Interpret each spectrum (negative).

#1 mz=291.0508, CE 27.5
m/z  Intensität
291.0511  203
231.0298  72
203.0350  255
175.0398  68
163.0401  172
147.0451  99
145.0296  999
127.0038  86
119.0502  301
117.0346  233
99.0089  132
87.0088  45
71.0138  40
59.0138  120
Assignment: C14H11O7-; most likely C14H12O7 as [M-H]-. No structure assigned.
Candidates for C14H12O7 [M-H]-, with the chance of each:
O=C(C=Cc1ccc(O)cc1)OC1C(=O)OC(CO)C1=O (in silico) 11%
other 89%
Annotated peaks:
59.0138: C2H3O2-
71.0138: C3H3O2-
87.0088: C3H3O3-
99.0089: C4H3O3-
117.0346: C8H5O-
119.0502: C8H7O-
127.0038: C5H3O4-
145.0296: C9H5O2-
147.0451: C9H7O2-
163.0401: C9H7O3-
175.0398: C10H7O3-
203.0350: C11H7O4- (loss of C3H4O3)
231.0298: C12H7O5- (loss of C2H4O2)
291.0511: precursor

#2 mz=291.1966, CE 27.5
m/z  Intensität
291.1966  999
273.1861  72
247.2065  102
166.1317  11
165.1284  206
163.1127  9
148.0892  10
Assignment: C18H27O3-; most likely C18H28O3 as [M-H]-. No structure assigned.
Candidates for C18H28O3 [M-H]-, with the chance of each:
8-[3-oxo-2-[(E)-pent-2-enyl]cyclopenten-1-yl]octanoic acid, CCC=CCC1=C(CCCCCCCC(=O)O)CCC1=O 28%
10-OPDA, CCC=CCC1C=CC(=O)C1CCCCCCCC(=O)O 12%
CCCCC=CC1CCC(=O)C1CC=CCCCC(=O)O 4%
other 56%
Annotated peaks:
163.1127: C11H15O-
165.1284: C11H17O-
247.2065: C17H27O- (loss of CO2)
273.1861: C18H25O2- (loss of H2O)
291.1966: precursor

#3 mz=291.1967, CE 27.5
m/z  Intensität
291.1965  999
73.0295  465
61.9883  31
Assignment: C18H27O3-; most likely C18H28O3 as [M-H]-. No structure assigned.
Annotated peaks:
73.0295: C3H5O2-
291.1965: precursor

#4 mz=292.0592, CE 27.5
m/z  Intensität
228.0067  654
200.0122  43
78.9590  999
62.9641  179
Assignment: C10H15NO7P- fits the precursor and fragments; [M-H]- of C10H16NO7P. Structure not assigned.
Annotated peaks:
78.9590: O3P-
200.0122: C7H7NO4P- (loss of C3H8O3)
228.0067: C8H7NO5P- (loss of C2H8O2)

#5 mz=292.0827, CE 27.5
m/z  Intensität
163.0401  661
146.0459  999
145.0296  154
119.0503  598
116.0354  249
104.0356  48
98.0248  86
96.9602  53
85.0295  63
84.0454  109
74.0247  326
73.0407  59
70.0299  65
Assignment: C14H14NO6-; most likely C14H15NO6 as [M-H]-. No structure assigned.
Annotated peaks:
70.0299: C3H4NO-
74.0247: C2H4NO2-
84.0454: C4H6NO-
85.0295: C4H5O2-
98.0248: C4H4NO2-
104.0356: C3H6NO3-
116.0354: C4H6NO3-
119.0503: C8H7O-
145.0296: C9H5O2-
146.0459: C5H8NO4-
163.0401: C9H7O3-

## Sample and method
Source given for the study: Begonia cucullata
MS platform: Q Exactive
Study: Reference metabolome of Begonia cucullata, several tissues, redundant spectra removed
